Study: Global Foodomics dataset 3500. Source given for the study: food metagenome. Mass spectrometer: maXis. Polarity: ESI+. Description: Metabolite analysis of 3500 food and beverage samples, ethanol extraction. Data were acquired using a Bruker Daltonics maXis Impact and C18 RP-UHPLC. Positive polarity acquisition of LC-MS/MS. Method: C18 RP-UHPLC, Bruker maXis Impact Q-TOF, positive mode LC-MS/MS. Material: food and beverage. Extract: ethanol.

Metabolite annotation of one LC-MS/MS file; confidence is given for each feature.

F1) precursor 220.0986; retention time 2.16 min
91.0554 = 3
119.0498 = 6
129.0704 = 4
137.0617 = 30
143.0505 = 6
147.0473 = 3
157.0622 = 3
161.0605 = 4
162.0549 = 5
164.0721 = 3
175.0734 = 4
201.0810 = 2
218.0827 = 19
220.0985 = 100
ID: Ion formula C12H14NO3+; adduct and structure open. Estimated probability 1.00.
Peaks: 220.0985 = precursor; 164.0721 = C9H10NO2+; 162.0549 = C9H8NO2+; 161.0605 = C10H9O2+; 143.0505 = C10H7O+; 137.0617 = C8H9O2+; 129.0704 = C10H9+; 119.0498 = C8H7O+; 91.0554 = C7H7+

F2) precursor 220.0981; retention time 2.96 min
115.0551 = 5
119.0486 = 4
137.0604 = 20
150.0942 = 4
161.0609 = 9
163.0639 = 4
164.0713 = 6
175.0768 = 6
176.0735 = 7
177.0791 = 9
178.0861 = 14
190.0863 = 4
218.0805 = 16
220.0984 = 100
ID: Ion formula probably C12H14NO3+. Estimated probability 0.68.
Peaks: 220.0984 = precursor; 190.0863 = C11H12NO2+; 178.0861 = C10H12NO2+; 176.0735 = C10H10NO2+; 175.0768 = C11H11O2+; 164.0713 = C9H10NO2+; 161.0609 = C10H9O2+; 150.0942 = C9H12NO+; 137.0604 = C8H9O2+; 119.0486 = C8H7O+; 115.0551 = C9H7+

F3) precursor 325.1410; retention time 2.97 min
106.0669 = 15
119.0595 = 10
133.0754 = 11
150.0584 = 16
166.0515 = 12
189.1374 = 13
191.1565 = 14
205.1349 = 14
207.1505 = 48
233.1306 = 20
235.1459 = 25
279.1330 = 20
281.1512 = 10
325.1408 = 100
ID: C15H21N2O6+; most likely C15H20N2O6 as [M+H]+. No structure assigned. Class: Carboxylic acids and derivatives. Estimated probability 0.95.
Possible structures for C15H20N2O6 [M+H]+ (probability): CCC(C)C(N=CC=C1C=C(C(=O)O)NC(C(=O)O)C1)C(=O)O, p=39%; CC(C)CC(N=CC=C1C=C(C(=O)O)NC(C(=O)O)C1)C(=O)O, p=9%; something else, p=52%
Peaks: 325.1408 = precursor; 281.1512 = C14H21N2O4+; 279.1330 = C14H19N2O4+; 235.1459 = C13H19N2O2+; 233.1306 = C13H17N2O2+; 207.1505 = C12H19N2O+; 205.1349 = C12H17N2O+; 191.1565 = C12H19N2+; 166.0515 = C8H8NO3+; 133.0754 = C8H9N2+; 106.0669 = C7H8N+

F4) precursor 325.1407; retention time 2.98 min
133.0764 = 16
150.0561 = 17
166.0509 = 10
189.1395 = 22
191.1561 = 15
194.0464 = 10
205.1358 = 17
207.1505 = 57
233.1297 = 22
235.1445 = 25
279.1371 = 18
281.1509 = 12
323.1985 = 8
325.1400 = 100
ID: C15H21N2O6+; most likely C15H20N2O6 as [M+H]+. No structure assigned. Class: Carboxylic acids and derivatives. Estimated probability 0.95.
Possible structures for C15H20N2O6 [M+H]+ (probability): CCC(C)C(N=CC=C1C=C(C(=O)O)NC(C(=O)O)C1)C(=O)O, p=39%; CC(C)CC(N=CC=C1C=C(C(=O)O)NC(C(=O)O)C1)C(=O)O, p=9%; something else, p=52%
Peaks: 325.1400 = precursor; 281.1509 = C14H21N2O4+; 279.1371 = C14H19N2O4+; 235.1445 = C13H19N2O2+; 233.1297 = C13H17N2O2+; 207.1505 = C12H19N2O+; 205.1358 = C12H17N2O+; 194.0464 = C9H8NO4+; 191.1561 = C12H19N2+; 189.1395 = C12H17N2+; 166.0509 = C8H8NO3+; 150.0561 = C8H8NO2+; 133.0764 = C8H9N2+

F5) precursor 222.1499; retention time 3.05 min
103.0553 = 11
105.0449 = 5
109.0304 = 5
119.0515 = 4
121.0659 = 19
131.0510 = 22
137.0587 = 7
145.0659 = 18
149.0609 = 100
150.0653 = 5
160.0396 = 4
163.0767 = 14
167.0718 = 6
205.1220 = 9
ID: Ion formula C13H20NO2+; adduct and structure open. Estimated probability 1.00.
Peaks: 205.1220 = C13H17O2+; 163.0767 = C10H11O2+; 149.0609 = C9H9O2+; 145.0659 = C10H9O+; 121.0659 = C8H9O+; 119.0515 = C8H7O+; 109.0304 = C6H5O2+; 103.0553 = C8H7+

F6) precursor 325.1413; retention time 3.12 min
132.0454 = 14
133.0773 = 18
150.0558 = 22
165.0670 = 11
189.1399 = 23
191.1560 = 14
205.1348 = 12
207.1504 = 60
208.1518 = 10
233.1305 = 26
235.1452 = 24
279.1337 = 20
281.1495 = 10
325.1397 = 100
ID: C15H21N2O6+; most likely C15H20N2O6 as [M+H]+. No structure assigned. Class: Carboxylic acids and derivatives. Estimated probability 0.97.
Possible structures for C15H20N2O6 [M+H]+ (probability): CCC(C)C(N=CC=C1C=C(C(=O)O)NC(C(=O)O)C1)C(=O)O, p=39%; CC(C)CC(N=CC=C1C=C(C(=O)O)NC(C(=O)O)C1)C(=O)O, p=9%; something else, p=52%
Peaks: 325.1397 = precursor; 281.1495 = C14H21N2O4+; 279.1337 = C14H19N2O4+; 235.1452 = C13H19N2O2+; 233.1305 = C13H17N2O2+; 207.1504 = C12H19N2O+; 205.1348 = C12H17N2O+; 191.1560 = C12H19N2+; 189.1399 = C12H17N2+; 165.0670 = C8H9N2O2+; 150.0558 = C8H8NO2+; 133.0773 = C8H9N2+; 132.0454 = C8H6NO+

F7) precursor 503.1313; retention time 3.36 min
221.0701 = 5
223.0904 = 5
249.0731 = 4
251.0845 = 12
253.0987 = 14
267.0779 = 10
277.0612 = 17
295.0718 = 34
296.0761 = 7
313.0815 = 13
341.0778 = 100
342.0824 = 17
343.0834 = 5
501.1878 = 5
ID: C23H23N2O11+; most likely C23H22N2O11 as [M+H]+. No structure assigned. Estimated probability 0.94.
Possible structures for C23H22N2O11 [M+H]+ (probability): O=C(O)c1cc(C=Cn2ccc3cc(OC4OC(CO)C(O)C(O)C4O)c(O)cc32)cc(C(=O)O)n1, p=44%; something else, p=56%
Peaks: 341.0778 = C17H13N2O6+; 295.0718 = C16H11N2O4+; 277.0612 = C16H9N2O3+; 267.0779 = C15H11N2O3+; 253.0987 = C15H13N2O2+; 223.0904 = C14H11N2O+

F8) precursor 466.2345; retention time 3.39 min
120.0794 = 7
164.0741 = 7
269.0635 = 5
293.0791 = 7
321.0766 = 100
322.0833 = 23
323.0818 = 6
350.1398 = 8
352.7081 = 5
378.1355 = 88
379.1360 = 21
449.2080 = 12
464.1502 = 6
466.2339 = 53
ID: C26H32N3O5+; most likely C26H31N3O5 as [M+H]+. No structure assigned. Estimated probability 0.92.
Possible structures for C26H31N3O5 [M+H]+ (probability): COc1cc2ccc1Oc1cc(ccc1O)C=CC(=O)NCCCCNCCCNC(=O)C=C2, p=18%; COc1cc2ccc1C=CC(=O)NCCCCNCCCNC(=O)C=Cc1ccc(O)c(c1)O2, p=16%; something else, p=66%
Peaks: 466.2339 = precursor; 449.2080 = C26H29N2O5+; 378.1355 = C22H20NO5+; 350.1398 = C21H20NO4+; 322.0833 = C17H12N3O4+; 321.0766 = C19H13O5+

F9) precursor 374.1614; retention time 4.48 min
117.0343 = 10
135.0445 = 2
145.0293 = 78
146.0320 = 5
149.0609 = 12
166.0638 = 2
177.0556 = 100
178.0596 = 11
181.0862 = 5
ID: Ion formula C20H24NO6+; adduct and structure open. Class: Cinnamic acids and derivatives. Estimated probability 0.99.
Peaks: 181.0862 = C10H13O3+; 177.0556 = C10H9O3+; 149.0609 = C9H9O2+; 145.0293 = C9H5O2+; 117.0343 = C8H5O+

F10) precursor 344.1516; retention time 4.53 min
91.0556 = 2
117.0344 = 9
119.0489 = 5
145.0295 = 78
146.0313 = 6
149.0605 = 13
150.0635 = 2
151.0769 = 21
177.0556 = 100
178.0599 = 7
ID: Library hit: n-feruloyl-3-methoxytyramine; C19H21NO5; [M+H]+; COc1cc(C=CC(O)=NCCc2ccc(O)c(OC)c2)ccc1O. Compound class: Cinnamic acids and derivatives.
Peaks: 177.0556 = C10H9O3+; 151.0769 = C9H11O2+; 149.0605 = C9H9O2+; 145.0295 = C9H5O2+; 119.0489 = C8H7O+; 117.0344 = C8H5O+

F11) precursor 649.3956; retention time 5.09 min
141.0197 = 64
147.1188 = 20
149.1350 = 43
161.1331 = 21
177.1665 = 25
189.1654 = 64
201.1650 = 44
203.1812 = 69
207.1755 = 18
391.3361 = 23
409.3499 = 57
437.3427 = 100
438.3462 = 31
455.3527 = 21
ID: CC1(C)CCC2(C(=O)O)CCC3(C)C(=CCC4C5(C)CCC(OC6OC(C(=O)O)C(O)C(O)C6O)C(C)(CO)C5CCC43C)C2C1 or a close isomer (C36H56O10, [M+H]+). Class: Prenol lipids. Estimated probability 0.92.
Possible structures for C36H56O10 [M+H]+ (probability): CC1(C)CCC2(C(=O)O)CCC3(C)C(=CCC4C5(C)CCC(OC6OC(C(=O)O)C(O)C(O)C6O)C(C)(CO)C5CCC43C)C2C1, p=24%; something else, p=76%
Peaks: 455.3527 = C30H47O3+; 437.3427 = C30H45O2+; 409.3499 = C29H45O+; 391.3361 = C29H43+; 207.1755 = C14H23O+; 203.1812 = C15H23+; 201.1650 = C15H21+; 189.1654 = C14H21+; 177.1665 = C13H21+; 161.1331 = C12H17+; 149.1350 = C11H17+; 147.1188 = C11H15+; 141.0197 = C6H5O4+

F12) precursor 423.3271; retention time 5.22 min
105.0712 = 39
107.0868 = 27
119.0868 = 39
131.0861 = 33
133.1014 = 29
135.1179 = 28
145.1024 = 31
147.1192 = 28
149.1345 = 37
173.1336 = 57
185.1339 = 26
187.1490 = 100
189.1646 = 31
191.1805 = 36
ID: Ion formula C29H43O2+; adduct and structure open. Possibly formed in the source. Estimated probability 1.00.
Peaks: 191.1805 = C14H23+; 189.1646 = C14H21+; 187.1490 = C14H19+; 185.1339 = C14H17+; 173.1336 = C13H17+; 149.1345 = C11H17+; 147.1192 = C11H15+; 145.1024 = C11H13+; 135.1179 = C10H15+; 133.1014 = C10H13+; 131.0861 = C10H11+; 119.0868 = C9H11+; 107.0868 = C8H11+; 105.0712 = C8H9+
